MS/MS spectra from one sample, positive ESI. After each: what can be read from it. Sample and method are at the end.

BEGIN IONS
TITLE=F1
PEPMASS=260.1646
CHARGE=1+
201.127 100 C14H17O+
159.081 25 C11H11O+
200.201 21
218.154 19 C14H20NO+
202.130 14
147.080 12 C10H11O+
60.045 10 C2H6NO+
260.166 10 precursor
173.096 9 C12H13O+
88.076 9 C4H10NO+
57.071 7 C4H9+
114.072 7
145.065 6 C10H9O+
121.102 6
172.088 5
71.086 5 C5H11+
118.087 5 C5H12NO2+
81.070 5 C6H9+
69.071 5 C5H9+
145.102 4 C11H13+
59.050 4 C3H7O+
100.057 4
END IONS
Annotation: Ion C16H22NO2+, likely [M+H]+ of C16H21NO2; structure open. Confidence 0.95. RT 3.9 min.
Ranked candidates for C16H21NO2 [M+H]+: CC(=O)NCCC1c2c(ccc3c2CCO3)CC1C (0.09); CC(=O)NCCCC1CCc2ccc3c(c21)CCO3 (in silico) (0.05); COc1ccc2c(c1)C1CCC(NC(C)=O)C(C2)C1 (0.05); other (0.81)

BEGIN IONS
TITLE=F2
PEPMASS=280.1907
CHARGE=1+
207.102 100 C12H15O3+
149.060 21 C9H9O2+
57.071 19 C4H9+
208.104 13
165.091 13 C10H13O2+
74.097 11
165.054 10 C9H9O3+
221.153 9
205.122 8
59.050 7 C3H7O+
280.190 7 precursor
266.998 7
95.086 5 C7H11+
81.070 5 C6H9+
123.044 5 C7H7O2+
223.111 4
69.070 4 C5H9+
263.163 4
89.060 4
195.117 4
84.960 4
179.106 4
END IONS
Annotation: The ion is C16H26NO3+. Confidence 1.00. RT 3.8 min.

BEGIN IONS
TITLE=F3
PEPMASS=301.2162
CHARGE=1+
133.101 100
173.133 74 C13H17+
109.101 53 C8H13+
74.097 34
131.085 29 C10H11+
95.086 29 C7H11+
187.111 26 C13H15O+
149.095 26
147.116 22 C11H15+
255.173 19
93.070 18 C7H9+
107.086 17 C8H11+
199.110 16
121.101 16
123.117 16 C9H15+
185.132 15
145.101 15 C11H13+
173.148 14
174.015 14
123.080 14 C8H11O+
159.116 14
283.201 13
END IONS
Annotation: The ion is C20H29O2+. Confidence 1.00. RT 4.5 min.

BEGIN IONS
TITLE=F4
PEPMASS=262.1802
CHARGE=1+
262.180 100 precursor
58.066 58 C3H8N+
57.070 15 C4H9+
189.090 14
200.200 6
145.101 6 C11H13+
69.070 5 C5H9+
147.080 5 C10H11O+
255.282 5
161.097 4 C11H13O+
80.948 4
203.142 4
67.054 4 C5H7+
107.085 4
179.106 4
149.821 3
END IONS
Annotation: The ion is C16H24NO2+. Confidence 1.00. RT 3.7 min.

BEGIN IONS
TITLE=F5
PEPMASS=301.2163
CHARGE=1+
133.101 100
102.092 87
173.132 74 C13H17+
109.102 39 C8H13+
123.117 32 C9H15+
131.086 28 C10H11+
74.097 28
95.086 23 C7H11+
81.070 21 C6H9+
159.117 19 C12H15+
187.112 18 C13H15O+
147.117 13 C11H15+
185.132 13 C14H17+
301.216 12 precursor
117.070 11 C9H9+
69.070 10 C5H9+
143.085 10 C11H11+
134.105 10
257.227 10 C19H29+
119.086 10 C9H11+
255.210 10 C19H27+
145.102 9 C11H13+
END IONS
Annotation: The ion is C20H29O2+. Confidence 1.00. RT 1.0 min.

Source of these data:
Source given for the study: environmental samples
Instrument: Q Exactive HF
Preparation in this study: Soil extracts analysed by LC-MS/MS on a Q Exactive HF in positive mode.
Setting: forest
Method: positive mode LC-MS/MS, Q Exactive HF
Material: forest soil
Title: Tuebingen Forest Soil Meta-Metabolome
Tags: Soil, Meta-Metabolome
Accession: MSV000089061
